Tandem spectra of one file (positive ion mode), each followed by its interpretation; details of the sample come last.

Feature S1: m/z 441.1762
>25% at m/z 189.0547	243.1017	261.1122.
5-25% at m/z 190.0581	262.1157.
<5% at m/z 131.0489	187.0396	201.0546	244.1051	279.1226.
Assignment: Ion C21H29O10+, likely [M+H]+ of C21H28O10; structure open. Observed at 244 s.
Structure candidates for C21H28O10 [M+H]+, most likely first: COc1ccc2ccc(=O)oc2c1CC(O)C(C)(C)OC1OC(CO)C(O)C(O)C1O: 33%; not listed: 67%
Peak formulas, by exact mass: 189.0547 C11H9O3+; 243.1017 C15H15O3+; 261.1122 C15H17O4+

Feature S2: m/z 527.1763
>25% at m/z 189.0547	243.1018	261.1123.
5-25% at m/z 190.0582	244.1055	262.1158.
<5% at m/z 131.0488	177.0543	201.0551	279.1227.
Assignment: Composition C24H31O13+; not identified further. Observed at 253 s.
Peak formulas, by exact mass: 189.0547 C11H9O3+; 243.1018 C15H15O3+; 261.1123 C15H17O4+

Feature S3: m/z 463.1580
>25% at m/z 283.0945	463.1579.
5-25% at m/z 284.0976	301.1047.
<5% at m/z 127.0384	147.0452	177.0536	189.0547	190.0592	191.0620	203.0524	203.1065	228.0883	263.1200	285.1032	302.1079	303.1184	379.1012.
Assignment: Ion C21H28NaO10+, likely [M+Na]+ of C21H28O10; structure open. Observed at 245 s.
Structure candidates for C21H28O10 [M+Na]+, most likely first: COc1ccc2ccc(=O)oc2c1CC(O)C(C)(C)OC1OC(CO)C(O)C(O)C1O: 17%; not listed: 83%
Peak formulas, by exact mass: 189.0547 C11H9O3+; 203.0524 C6H12NaO6+; 203.1065 C13H15O2+; 283.0945 C15H16NaO4+; 301.1047 C15H18NaO5+; 463.1579 C21H28NaO10+ precursor

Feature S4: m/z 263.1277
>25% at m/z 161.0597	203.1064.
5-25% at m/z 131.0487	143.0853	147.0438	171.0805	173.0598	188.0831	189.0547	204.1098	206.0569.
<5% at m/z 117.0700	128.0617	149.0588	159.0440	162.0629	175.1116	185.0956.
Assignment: Level 3: related to the [M+H-H2O]+ ion of Sinapyl alcohol, COc1cc(C=CCO)cc(OC)c1O, with +C4H6O (+70.0419 Da). Ion formula C15H19O4+. The formula is firmer than the structure. Observed at 256 s.
Peak formulas, by exact mass: 131.0487 C9H7O+; 161.0597 C10H9O2+; 185.0956 C13H13O+; 203.1064 C13H15O2+

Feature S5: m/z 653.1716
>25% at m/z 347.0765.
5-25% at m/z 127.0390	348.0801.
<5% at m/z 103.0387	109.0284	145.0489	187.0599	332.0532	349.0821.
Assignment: Composition C29H33O17+; not identified further. Observed at 251 s.
Peak formulas, by exact mass: 127.0390 C6H7O3+; 145.0489 C6H9O4+; 347.0765 C17H15O8+

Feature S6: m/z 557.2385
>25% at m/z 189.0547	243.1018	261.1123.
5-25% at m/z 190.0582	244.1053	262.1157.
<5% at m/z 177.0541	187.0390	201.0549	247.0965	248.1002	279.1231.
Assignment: Composition C30H37O10+; not identified further. Likely class: Coumarins and derivatives. Observed at 259 s.
Peak formulas, by exact mass: 189.0547 C11H9O3+; 243.1018 C15H15O3+; 247.0965 C14H15O4+; 261.1123 C15H17O4+; 279.1231 C15H19O5+

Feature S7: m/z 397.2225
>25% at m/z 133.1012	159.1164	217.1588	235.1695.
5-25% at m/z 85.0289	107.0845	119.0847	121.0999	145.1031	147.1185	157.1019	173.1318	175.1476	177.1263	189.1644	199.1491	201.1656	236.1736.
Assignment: Ion C21H33O7+, likely [M+H]+ of C21H32O7; structure open. Observed at 253 s.
Peak formulas, by exact mass: 85.0289 C4H5O2+; 107.0845 C8H11+; 119.0847 C9H11+; 133.1012 C10H13+; 157.1019 C12H13+; 159.1164 C12H15+; 173.1318 C13H17+; 175.1476 C13H19+; 177.1263 C12H17O+; 189.1644 C14H21+; 217.1588 C15H21O+; 235.1695 C15H23O2+

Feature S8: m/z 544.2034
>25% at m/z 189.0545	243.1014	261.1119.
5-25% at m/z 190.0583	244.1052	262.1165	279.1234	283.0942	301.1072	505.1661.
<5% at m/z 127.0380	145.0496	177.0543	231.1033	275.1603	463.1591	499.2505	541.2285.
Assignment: Ion C24H34NO13+, likely [M+NH4]+ of C24H30O13; structure open. Observed at 255 s.
Peak formulas, by exact mass: 127.0380 C6H7O3+; 189.0545 C11H9O3+; 243.1014 C15H15O3+; 261.1119 C15H17O4+; 279.1234 C15H19O5+; 301.1072 C17H17O5+

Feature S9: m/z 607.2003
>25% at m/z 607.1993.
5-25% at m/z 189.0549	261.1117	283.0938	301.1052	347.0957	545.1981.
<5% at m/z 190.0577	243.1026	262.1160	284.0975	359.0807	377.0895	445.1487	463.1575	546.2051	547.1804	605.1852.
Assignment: Ion C27H36NaO14+, likely [M+Na]+ of C27H36O14; structure open. Observed at 258 s.
Structure candidates for C27H36O14 [M+Na]+, most likely first: COc1cc2oc(=O)ccc2cc1CC(O)C(C)(C)OC1OC(COC(=O)CC(C)(O)CC(=O)O)C(O)C(O)C1O (in silico): 17%; not listed: 83%
Peak formulas, by exact mass: 189.0549 C11H9O3+; 261.1117 C15H17O4+; 283.0938 C15H16NaO4+; 445.1487 C23H25O9+; 545.1981 C26H34NaO11+; 546.2051 C26H35NaO11+•; 547.1804 C27H31O12+; 607.1993 C27H36NaO14+ precursor

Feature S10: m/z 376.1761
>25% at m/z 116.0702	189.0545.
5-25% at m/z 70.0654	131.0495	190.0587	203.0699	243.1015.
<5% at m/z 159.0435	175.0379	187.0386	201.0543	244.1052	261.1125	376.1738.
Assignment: Ion C20H26NO6+, likely [M+H]+ of C20H25NO6; structure open. Likely class: Coumarins and derivatives. Observed at 240 s.
Peak formulas, by exact mass: 70.0654 C4H8N+; 116.0702 C5H10NO2+; 131.0495 C9H7O+; 159.0435 C10H7O2+; 189.0545 C11H9O3+; 203.0699 C12H11O3+; 243.1015 C15H15O3+; 261.1125 C15H17O4+; 376.1738 C20H26NO6+ precursor

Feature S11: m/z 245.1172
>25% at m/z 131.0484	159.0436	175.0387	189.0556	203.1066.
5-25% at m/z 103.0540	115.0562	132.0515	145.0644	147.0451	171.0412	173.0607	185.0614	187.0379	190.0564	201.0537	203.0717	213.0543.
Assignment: Composition C15H17O3+; not identified further. Likely class: Coumarins and derivatives. Observed at 256 s.
Structure candidates for C15H16O3 [M+H]+, most likely first: Osthole, COc1ccc2ccc(=O)oc2c1CC=C(C)C: 16%; not listed: 84%
Peak formulas, by exact mass: 103.0540 C8H7+; 131.0484 C9H7O+; 145.0644 C10H9O+; 159.0436 C10H7O2+; 175.0387 C10H7O3+; 187.0379 C11H7O3+; 201.0537 C12H9O3+; 203.1066 C13H15O2+

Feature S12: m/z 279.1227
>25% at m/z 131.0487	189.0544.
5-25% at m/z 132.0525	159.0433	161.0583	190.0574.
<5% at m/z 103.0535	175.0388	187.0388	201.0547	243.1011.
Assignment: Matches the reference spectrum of Meranzin. Formula C15H18O5, ion [M+H]+, structure COc1ccc2ccc(=O)oc2c1CC(O)C(C)(C)O. Stereochemistry is not determined. Class: Coumarins and derivatives. Observed at 243 s.
Peak formulas, by exact mass: 131.0487 C9H7O+; 159.0433 C10H7O2+; 175.0388 C10H7O3+ (*c1c(OC)ccc2ccc(=O)oc12); 189.0544 C11H9O3+ (*Cc1c(OC)ccc2ccc(=O)oc12); 201.0547 C12H9O3+; 243.1011 C15H15O3+

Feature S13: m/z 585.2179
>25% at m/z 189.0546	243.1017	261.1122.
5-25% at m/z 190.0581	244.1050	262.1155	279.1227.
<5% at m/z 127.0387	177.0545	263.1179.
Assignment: Composition C27H37O14+; not identified further. Observed at 257 s.
Peak formulas, by exact mass: 189.0546 C11H9O3+; 243.1017 C15H15O3+; 261.1122 C15H17O4+; 279.1227 C15H19O5+

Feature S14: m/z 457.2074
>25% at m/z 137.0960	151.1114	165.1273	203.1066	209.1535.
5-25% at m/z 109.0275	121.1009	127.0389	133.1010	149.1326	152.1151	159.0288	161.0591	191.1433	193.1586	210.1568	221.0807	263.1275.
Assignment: Ion C22H33O10+, likely [M+H]+ of C22H32O10; structure open. Likely class: Fatty Acyls. Observed at 254 s.
Structure candidates for C22H32O10 [M+H]+, most likely first: CC1=CC(=O)CC(C)(C)C1C=CC(C)OC1OC(COC(=O)CC(=O)O)C(O)C(O)C1O (in silico): 15%; not listed: 85%
Peak formulas, by exact mass: 109.0275 C6H5O2+; 121.1009 C9H13+; 127.0389 C6H7O3+; 133.1010 C10H13+; 137.0960 C9H13O+; 149.1326 C11H17+; 151.1114 C10H15O+; 159.0288 C6H7O5+; 161.0591 C10H9O2+; 165.1273 C11H17O+; 191.1433 C13H19O+; 193.1586 C13H21O+; 203.1066 C13H15O2+; 209.1535 C13H21O2+; 221.0807 C12H13O4+; 263.1275 C15H19O4+

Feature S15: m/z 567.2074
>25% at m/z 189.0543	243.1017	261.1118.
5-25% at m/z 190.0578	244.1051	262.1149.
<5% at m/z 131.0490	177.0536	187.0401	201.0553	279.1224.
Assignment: Composition C27H35O13+; not identified further. Observed at 257 s.
Peak formulas, by exact mass: 189.0543 C11H9O3+; 243.1017 C15H15O3+; 261.1118 C15H17O4+

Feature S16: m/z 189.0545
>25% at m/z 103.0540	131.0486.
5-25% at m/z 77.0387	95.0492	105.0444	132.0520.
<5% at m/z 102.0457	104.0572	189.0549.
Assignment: Composition C11H9O3+; not identified further. Possibly an in-source product of S11. Observed at 258 s.
Peak formulas, by exact mass: 77.0387 C6H5+; 103.0540 C8H7+; 131.0486 C9H7O+; 189.0549 C11H9O3+ precursor

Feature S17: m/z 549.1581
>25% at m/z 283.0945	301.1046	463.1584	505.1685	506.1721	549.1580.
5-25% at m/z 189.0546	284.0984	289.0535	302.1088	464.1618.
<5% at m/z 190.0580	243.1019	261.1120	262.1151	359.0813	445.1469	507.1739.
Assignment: Ion C24H30NaO13+, likely [M+Na]+ of C24H30O13; structure open. Observed at 253 s.
Peak formulas, by exact mass: 189.0546 C11H9O3+; 261.1120 C15H17O4+; 283.0945 C15H16NaO4+; 289.0535 C9H14NaO9+; 301.1046 C15H18NaO5+; 505.1685 C23H30NaO11+; 549.1580 C24H30NaO13+ precursor

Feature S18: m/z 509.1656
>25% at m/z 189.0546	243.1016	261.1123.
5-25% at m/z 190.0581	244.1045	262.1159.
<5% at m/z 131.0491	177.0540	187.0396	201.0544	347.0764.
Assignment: Composition C24H29O12+; not identified further. Observed at 253 s.
Peak formulas, by exact mass: 189.0546 C11H9O3+; 243.1016 C15H15O3+; 261.1123 C15H17O4+

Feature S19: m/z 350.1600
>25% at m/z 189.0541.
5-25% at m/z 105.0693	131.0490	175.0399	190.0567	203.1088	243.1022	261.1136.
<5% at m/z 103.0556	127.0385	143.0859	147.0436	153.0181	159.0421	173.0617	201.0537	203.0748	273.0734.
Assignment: Composition C18H24NO6+; not identified further. Observed at 237 s.
Peak formulas, by exact mass: 105.0693 C8H9+; 127.0385 C6H7O3+; 131.0490 C9H7O+; 143.0859 C11H11+; 147.0436 C9H7O2+; 153.0181 C7H5O4+; 189.0541 C11H9O3+; 243.1022 C15H15O3+

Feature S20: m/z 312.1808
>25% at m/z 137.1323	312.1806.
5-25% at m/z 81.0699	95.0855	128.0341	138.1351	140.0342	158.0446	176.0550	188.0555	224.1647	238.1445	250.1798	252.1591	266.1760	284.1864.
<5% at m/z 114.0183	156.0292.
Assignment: Ion C16H26NO5+, likely [M+H]+ of C16H25NO5; structure open. Observed at 252 s.
Peak formulas, by exact mass: 81.0699 C6H9+; 95.0855 C7H11+; 114.0183 C4H4NO3+; 128.0341 C5H6NO3+; 137.1323 C10H17+; 140.0342 C6H6NO3+; 156.0292 C6H6NO4+; 158.0446 C6H8NO4+; 176.0550 C6H10NO5+; 188.0555 C7H10NO5+; 224.1647 C13H22NO2+; 238.1445 C13H20NO3+; 250.1798 C15H24NO2+; 252.1591 C14H22NO3+; 284.1864 C15H26NO4+; 312.1806 C16H26NO5+ precursor

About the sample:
Source given for the study: food metagenome
Mass spectrometer: maXis
Extract: ethanol
Method: dilution 1x
Data set: GFOP - Food - Plate16 fruit/veg
